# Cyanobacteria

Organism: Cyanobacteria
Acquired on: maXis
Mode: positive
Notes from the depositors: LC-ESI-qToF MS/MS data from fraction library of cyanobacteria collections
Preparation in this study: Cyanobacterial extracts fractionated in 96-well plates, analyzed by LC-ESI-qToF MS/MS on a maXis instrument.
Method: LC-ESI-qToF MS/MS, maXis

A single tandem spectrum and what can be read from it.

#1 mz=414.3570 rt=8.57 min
(214.181 100%) C12H24NO2+
(215.181 18%)
(216.187 8%)
(223.117 9%)
(227.197 15%)
(230.947 9%)
(232.195 9%)
(242.208 8%)
(270.242 36%) C16H32NO2+
(271.257 8%)
(288.254 11%) C16H34NO3+
(288.990 8%)
(301.139 8%)
(333.205 9%)
(349.180 8%)
(369.873 9%)
(371.169 14%)
(372.165 11%)
Interpretation: The ion is C24H48NO4+. Estimated probability 0.97.
